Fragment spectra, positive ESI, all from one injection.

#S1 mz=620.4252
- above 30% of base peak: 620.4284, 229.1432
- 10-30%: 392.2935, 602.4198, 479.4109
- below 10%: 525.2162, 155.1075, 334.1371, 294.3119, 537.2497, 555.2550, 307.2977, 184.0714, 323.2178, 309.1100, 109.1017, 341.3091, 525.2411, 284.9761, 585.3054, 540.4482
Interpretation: Best ion formula, uncertain: C32H63NO8P+. Class: Glycerophospholipids. Estimated probability 0.83. Retention time: 3.7 min.
Peaks: 109.1017: C8H13+; 155.1075: C9H15O2+; 229.1432: C12H21O4+; 309.1100: C12H22O7P+; 392.2935: C20H43NO4P+; 479.4109: C30H55O4+; 602.4198: C32H61NO7P+ (loss of H2O); 620.4284: precursor

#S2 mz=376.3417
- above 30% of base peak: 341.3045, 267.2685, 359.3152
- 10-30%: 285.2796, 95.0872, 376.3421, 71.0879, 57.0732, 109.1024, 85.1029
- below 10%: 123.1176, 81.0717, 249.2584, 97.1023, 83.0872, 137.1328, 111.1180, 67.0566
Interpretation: C21H46NO4+; most likely C21H42O4 as [M+NH4]+. No structure assigned. Class: Glycerolipids. Estimated probability 0.98. Retention time: 3.7 min.
Peaks: 97.1023: C7H13+; 109.1024: C8H13+; 111.1180: C8H15+; 123.1176: C9H15+; 137.1328: C10H17+; 249.2584: C18H33+; 267.2685: C18H35O+; 285.2796: C18H37O2+ (loss of C3H9NO2); 341.3045: C21H41O3+ (loss of H2O + NH3); 359.3152: C21H43O4+ (loss of NH3); 376.3421: precursor

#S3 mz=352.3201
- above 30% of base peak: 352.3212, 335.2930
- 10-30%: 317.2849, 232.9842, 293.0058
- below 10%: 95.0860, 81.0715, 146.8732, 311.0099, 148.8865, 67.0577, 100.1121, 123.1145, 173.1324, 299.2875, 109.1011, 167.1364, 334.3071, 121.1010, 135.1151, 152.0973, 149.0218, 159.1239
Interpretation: Ion formula C22H42NO2+; adduct and structure open. Estimated probability 1.00. Retention time: 2.5 min.
Peaks: 95.0860: C7H11+; 100.1121: C6H14N+; 109.1011: C8H13+; 121.1010: C9H13+; 173.1324: C13H17+; 317.2849: C22H37O+ (loss of H2O + NH3); 335.2930: C22H39O2+ (loss of NH3); 352.3212: precursor

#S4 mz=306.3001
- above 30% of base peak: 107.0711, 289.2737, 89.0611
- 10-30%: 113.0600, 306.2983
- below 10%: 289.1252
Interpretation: C17H40NO3+; most likely C17H36O3 as [M+NH4]+. No structure assigned. Estimated probability 0.95. Retention time: 2.4 min.
Peaks: 107.0711: C4H11O3+; 289.2737: C17H37O3+ (loss of NH3); 306.2983: precursor
Possible structures for C17H36O3 [M+NH4]+ (probability): 2-(2-tridecoxyethoxy)ethanol, CCCCCCCCCCCCCOCCOCCO: 0.44; 2-[2-(11-methyldodecoxy)ethoxy]ethanol, CC(C)CCCCCCCCCCOCCOCCO: 0.03; something else: 0.53

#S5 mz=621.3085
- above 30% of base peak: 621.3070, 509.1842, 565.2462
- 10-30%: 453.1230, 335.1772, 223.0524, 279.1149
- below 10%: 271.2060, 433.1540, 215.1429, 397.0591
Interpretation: C33H51O7P2+; most likely C33H50O7P2 as [M+H]+. No structure assigned. Estimated probability 0.95. Retention time: 4.8 min.
Peaks: 215.1429: C15H19O+; 223.0524: C11H12O3P+; 271.2060: C19H27O+; 397.0591: C17H19O7P2+; 433.1540: C19H31O7P2+; 453.1230: C21H27O7P2+; 509.1842: C25H35O7P2+; 565.2462: C29H43O7P2+ (loss of C4H8); 621.3070: precursor
Possible structures for C33H50O7P2 [M+H]+ (probability): CC(C)(C)c1ccc(OP2OCC3(CO2)COP(=O)(Oc2ccc(C(C)(C)C)cc2C(C)(C)C)OC3)c(C(C)(C)C)c1: 0.30; CC(C)(C)c1ccc(OP2(=O)OCC3(CO2)COP(=O)(c2ccc(C(C)(C)C)cc2C(C)(C)C)OC3)c(C(C)(C)C)c1 (in silico): 0.04; something else: 0.66

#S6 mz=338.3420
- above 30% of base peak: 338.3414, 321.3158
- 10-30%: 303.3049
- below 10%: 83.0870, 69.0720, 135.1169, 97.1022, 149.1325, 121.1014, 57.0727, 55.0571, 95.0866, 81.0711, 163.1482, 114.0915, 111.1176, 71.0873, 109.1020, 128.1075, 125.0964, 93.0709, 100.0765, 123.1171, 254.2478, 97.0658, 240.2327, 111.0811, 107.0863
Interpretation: [M+H]+ of FA 22:1 amide, C22H43NO; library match, given at the level the spectrum supports. Double-bond position and branching are not determined. Retention time: 4.7 min.
Peaks: 81.0711: C6H9+; 83.0870: C6H11+; 93.0709: C7H9+; 95.0866: C7H11+; 97.0658: C6H9O+; 97.1022: C7H13+; 100.0765: C5H10NO+; 107.0863: C8H11+; 109.1020: C8H13+; 111.0811: C7H11O+; 111.1176: C8H15+; 114.0915: C6H12NO+; 121.1014: C9H13+; 123.1171: C9H15+; 125.0964: C8H13O+; 128.1075: C7H14NO+; 135.1169: C10H15+; 149.1325: C11H17+; 163.1482: C12H19+; 240.2327: C15H30NO+ (loss of C7H14); 254.2478: C16H32NO+ (loss of C6H12); 303.3049: C22H39+ (loss of H2O + NH3); 321.3158: C22H41O+ (loss of NH3); 338.3414: precursor

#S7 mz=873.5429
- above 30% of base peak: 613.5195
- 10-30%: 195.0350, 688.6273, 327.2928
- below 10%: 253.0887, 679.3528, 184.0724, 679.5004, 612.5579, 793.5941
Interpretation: Lipid PI 37:4 (C46H81O13P, [M+H]+); chains and positions are not fixed. Estimated probability 0.92. Retention time: 5.6 min.
Peaks: 327.2928: C20H39O3+; 613.5195: C40H69O4+

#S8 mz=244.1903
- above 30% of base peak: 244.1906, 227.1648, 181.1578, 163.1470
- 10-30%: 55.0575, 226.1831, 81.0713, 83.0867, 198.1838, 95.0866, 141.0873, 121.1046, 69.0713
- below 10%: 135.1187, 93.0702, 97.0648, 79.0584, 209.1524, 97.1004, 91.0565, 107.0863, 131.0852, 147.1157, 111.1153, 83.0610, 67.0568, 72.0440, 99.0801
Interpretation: Ion formula C13H26NO3+; adduct and structure open. Estimated probability 1.00. Retention time: 3.3 min.
Peaks: 69.0713: C5H9+; 72.0440: C3H6NO+; 81.0713: C6H9+; 83.0867: C6H11+; 93.0702: C7H9+; 95.0866: C7H11+; 97.0648: C6H9O+; 97.1004: C7H13+; 99.0801: C6H11O+; 107.0863: C8H11+; 131.0852: C10H11+; 181.1578: C12H21O+ (loss of CH5NO2); 227.1648: C13H23O3+ (loss of NH3); 244.1906: precursor

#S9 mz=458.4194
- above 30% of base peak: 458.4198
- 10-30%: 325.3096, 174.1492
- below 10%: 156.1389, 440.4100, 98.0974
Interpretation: C27H56NO4+; most likely C27H55NO4 as [M+H]+. No structure assigned. Class: Fatty Acyls. Estimated probability 0.94. Retention time: 5.0 min.
Peaks: 98.0974: C6H12N+; 156.1389: C9H18NO+; 174.1492: C9H20NO2+; 325.3096: C21H41O2+; 440.4100: C27H54NO3+ (loss of H2O); 458.4198: precursor
Possible structures for C27H55NO4 [M+H]+ (probability): CCCCCCCCCCCCCCCCCC(=O)OC(C)CN(CC(C)O)CC(C)O (in silico): 0.10; something else: 0.90

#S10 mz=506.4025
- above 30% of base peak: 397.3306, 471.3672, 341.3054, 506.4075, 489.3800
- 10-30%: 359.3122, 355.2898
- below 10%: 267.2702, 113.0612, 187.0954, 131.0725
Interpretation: C27H56NO7+; most likely C27H52O7 as [M+NH4]+. No structure assigned. Class: Glycerolipids. Estimated probability 1.00. Retention time: 3.7 min.
Peaks: 113.0612: C6H9O2+; 187.0954: C9H15O4+; 267.2702: C18H35O+; 341.3054: C21H41O3+; 397.3306: C24H45O4+; 471.3672: C27H51O6+ (loss of H2O + NH3); 489.3800: C27H53O7+ (loss of NH3); 506.4075: precursor

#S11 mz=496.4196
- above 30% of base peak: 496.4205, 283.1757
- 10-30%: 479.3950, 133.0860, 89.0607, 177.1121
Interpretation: C26H58NO7+; most likely C26H54O7 as [M+NH4]+. No structure assigned. Estimated probability 0.99. Retention time: 2.6 min.
Peaks: 283.1757: C12H27O7+; 479.3950: C26H55O7+ (loss of NH3); 496.4205: precursor
Possible structures for C26H54O7 [M+NH4]+ (probability): 3,6,9,12,15,18-Hexaoxadotriacontan-1-ol, CCCCCCCCCCCCCCOCCOCCOCCOCCOCCOCCO: 0.30; CCCCCCCCCCCCC(C)OCCOCCOCCOCCOCCOCCO (in silico): 0.07; something else: 0.63

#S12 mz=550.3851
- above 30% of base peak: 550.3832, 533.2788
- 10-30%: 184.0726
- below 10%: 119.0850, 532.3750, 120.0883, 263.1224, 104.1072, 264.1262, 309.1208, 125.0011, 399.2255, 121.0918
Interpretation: Lipid: LPC 20:1 (C28H56NO7P, [M+H]+). Retention time: 2.6 min.
Peaks: 104.1072: C5H14NO+; 119.0850: C9H11+; 125.0011: C2H6O4P+; 184.0726: C5H15NO4P+; 532.3750: C28H55NO6P+ (loss of H2O); 550.3832: precursor

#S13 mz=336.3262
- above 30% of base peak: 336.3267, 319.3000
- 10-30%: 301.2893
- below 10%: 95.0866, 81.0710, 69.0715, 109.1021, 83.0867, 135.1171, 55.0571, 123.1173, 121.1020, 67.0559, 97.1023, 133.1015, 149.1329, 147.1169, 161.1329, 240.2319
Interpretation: Ion formula C22H42NO+; adduct and structure open. Estimated probability 0.99. Retention time: 3.9 min.
Peaks: 81.0710: C6H9+; 83.0867: C6H11+; 95.0866: C7H11+; 97.1023: C7H13+; 109.1021: C8H13+; 121.1020: C9H13+; 123.1173: C9H15+; 133.1015: C10H13+; 135.1171: C10H15+; 147.1169: C11H15+; 149.1329: C11H17+; 161.1329: C12H17+; 240.2319: C15H30NO+ (loss of C7H12); 301.2893: C22H37+ (loss of H2O + NH3); 319.3000: C22H39O+ (loss of NH3); 336.3267: precursor

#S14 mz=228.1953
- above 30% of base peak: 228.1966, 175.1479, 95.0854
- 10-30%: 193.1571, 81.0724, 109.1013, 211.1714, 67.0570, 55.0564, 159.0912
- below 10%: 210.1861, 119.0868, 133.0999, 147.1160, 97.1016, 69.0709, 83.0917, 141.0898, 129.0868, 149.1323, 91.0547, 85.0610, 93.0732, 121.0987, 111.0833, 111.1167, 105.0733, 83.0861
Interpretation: C13H26NO2+; most likely C13H25NO2 as [M+H]+. No structure assigned. Estimated probability 0.94. Retention time: 3.1 min.
Peaks: 69.0709: C5H9+; 83.0861: C6H11+; 91.0547: C7H7+; 95.0854: C7H11+; 97.1016: C7H13+; 109.1013: C8H13+; 111.1167: C8H15+; 119.0868: C9H11+; 147.1160: C11H15+ (loss of C2H11NO2); 149.1323: C11H17+ (loss of C2H9NO2); 175.1479: C13H19+ (loss of 2 H2O + NH3); 210.1861: C13H24NO+ (loss of H2O); 211.1714: C13H23O2+ (loss of NH3); 228.1966: precursor
Possible structures for C13H25NO2 [M+H]+ (probability): 13-aminotridec-8-enoic acid, NCCCCC=CCCCCCCC(=O)O: 0.52; 1-(heptan-2-ylamino)cyclopentane-1-carboxylic acid, CCCCCC(C)NC1(C(=O)O)CCCC1: 0.03; something else: 0.45

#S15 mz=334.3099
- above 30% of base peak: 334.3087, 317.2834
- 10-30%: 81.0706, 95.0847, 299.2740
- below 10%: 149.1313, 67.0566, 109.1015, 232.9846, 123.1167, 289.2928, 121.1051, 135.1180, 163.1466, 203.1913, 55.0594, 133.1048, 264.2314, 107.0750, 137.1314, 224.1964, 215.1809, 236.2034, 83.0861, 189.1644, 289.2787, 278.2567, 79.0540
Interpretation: Ion formula C22H40NO+; adduct and structure open. Estimated probability 0.99. Retention time: 3.3 min.
Peaks: 79.0540: C6H7+; 81.0706: C6H9+; 83.0861: C6H11+; 95.0847: C7H11+; 109.1015: C8H13+; 123.1167: C9H15+; 135.1180: C10H15+; 189.1644: C14H21+; 236.2034: C15H26NO+ (loss of C7H14); 264.2314: C17H30NO+ (loss of C5H10); 299.2740: C22H35+ (loss of H2O + NH3); 317.2834: C22H37O+ (loss of NH3); 334.3087: precursor

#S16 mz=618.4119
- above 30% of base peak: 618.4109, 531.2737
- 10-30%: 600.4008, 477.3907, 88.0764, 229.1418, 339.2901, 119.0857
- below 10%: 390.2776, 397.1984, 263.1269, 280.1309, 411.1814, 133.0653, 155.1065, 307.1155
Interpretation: [M+H]+ of PE 27:2, C32H60NO8P (rule-based lipid annotation). Retention time: 3.0 min.
Peaks: 88.0764: C4H10NO+; 119.0857: C9H11+; 133.0653: C9H9O+; 155.1065: C9H15O2+; 263.1269: C15H19O4+; 280.1309: C11H23NO5P+; 339.2901: C21H39O3+; 390.2776: C20H41NO4P+; 397.1984: C17H34O8P+; 600.4008: C32H59NO7P+ (loss of H2O); 618.4109: precursor

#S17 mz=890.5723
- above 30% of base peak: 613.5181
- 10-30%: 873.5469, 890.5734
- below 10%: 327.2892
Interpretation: C46H85NO13P+; most likely C46H81O13P as [M+NH4]+. No structure assigned. Estimated probability 0.99. Retention time: 5.5 min.
Peaks: 327.2892: C20H39O3+; 613.5181: C40H69O4+; 873.5469: C46H82O13P+ (loss of NH3); 890.5734: precursor

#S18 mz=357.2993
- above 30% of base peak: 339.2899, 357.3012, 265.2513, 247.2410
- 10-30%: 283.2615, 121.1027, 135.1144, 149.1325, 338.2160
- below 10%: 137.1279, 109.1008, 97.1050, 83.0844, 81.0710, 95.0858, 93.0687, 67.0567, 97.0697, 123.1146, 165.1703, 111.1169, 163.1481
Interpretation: Ion formula C21H41O4+; adduct and structure open. Class: Glycerolipids. Estimated probability 1.00. Retention time: 3.2 min.
Peaks: 81.0710: C6H9+; 95.0858: C7H11+; 109.1008: C8H13+; 111.1169: C8H15+; 121.1027: C9H13+; 149.1325: C11H17+; 163.1481: C12H19+; 247.2410: C18H31+; 265.2513: C18H33O+ (loss of C3H8O3); 283.2615: C18H35O2+ (loss of C3H6O2); 339.2899: C21H39O3+ (loss of H2O); 357.3012: precursor

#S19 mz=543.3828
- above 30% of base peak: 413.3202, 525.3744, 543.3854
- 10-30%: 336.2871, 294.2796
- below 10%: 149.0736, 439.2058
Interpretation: C29H55N2O5S+; most likely C29H54N2O5S as [M+H]+. No structure assigned. Class: Fatty Acyls. Estimated probability 0.94. Retention time: 3.4 min.
Peaks: 149.0736: C5H13N2OS+; 294.2796: C19H36NO+; 525.3744: C29H53N2O4S+ (loss of H2O); 543.3854: precursor
Possible structures for C29H54N2O5S [M+H]+ (probability): CCCCCCCCC=CCCCCCCCC(=O)SCCNC(=O)CCNC(=O)C(O)C(C)(C)CO (in silico): 0.17; something else: 0.83

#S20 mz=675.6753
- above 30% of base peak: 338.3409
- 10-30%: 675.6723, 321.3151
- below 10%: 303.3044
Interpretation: Ion formula C44H87N2O2+; adduct and structure open. Estimated probability 0.98. Retention time: 4.6 min.
Peaks: 303.3044: C22H39+; 321.3151: C22H41O+; 338.3409: C22H44NO+; 675.6723: precursor

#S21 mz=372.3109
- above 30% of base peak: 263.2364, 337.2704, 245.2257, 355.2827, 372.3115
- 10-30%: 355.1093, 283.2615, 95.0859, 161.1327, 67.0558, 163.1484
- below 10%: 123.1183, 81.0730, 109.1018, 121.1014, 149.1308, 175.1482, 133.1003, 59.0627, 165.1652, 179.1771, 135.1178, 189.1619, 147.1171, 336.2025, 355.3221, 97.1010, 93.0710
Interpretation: Lipid MG 18:2 (C21H38O4, [M+NH4]+); chains and positions are not fixed. Estimated probability 0.96. Retention time: 2.5 min.
Peaks: 93.0710: C7H9+; 95.0859: C7H11+; 97.1010: C7H13+; 109.1018: C8H13+; 121.1014: C9H13+; 123.1183: C9H15+; 133.1003: C10H13+; 135.1178: C10H15+; 147.1171: C11H15+; 161.1327: C12H17+; 163.1484: C12H19+; 165.1652: C12H21+; 175.1482: C13H19+; 245.2257: C18H29+; 263.2364: C18H31O+; 355.2827: C21H39O4+ (loss of NH3); 372.3115: precursor

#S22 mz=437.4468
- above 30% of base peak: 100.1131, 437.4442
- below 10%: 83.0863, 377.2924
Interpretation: C28H57N2O+; most likely C28H56N2O as [M+H]+. No structure assigned. Estimated probability 0.94. Retention time: 4.6 min.
Peaks: 83.0863: C6H11+; 100.1131: C6H14N+; 437.4442: precursor

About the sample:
Sample origin: Mus musculus
Study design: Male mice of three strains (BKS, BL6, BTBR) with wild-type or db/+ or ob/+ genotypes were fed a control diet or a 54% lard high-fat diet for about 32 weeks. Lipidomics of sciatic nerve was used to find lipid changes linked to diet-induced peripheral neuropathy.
Material: sciatic nerve
Strain: BL6 (C57BL/6J)
Genotype: db/+ heterozygote
Method: QTOF positive mode
Time: 36 weeks of age
Treatment: control diet
Title: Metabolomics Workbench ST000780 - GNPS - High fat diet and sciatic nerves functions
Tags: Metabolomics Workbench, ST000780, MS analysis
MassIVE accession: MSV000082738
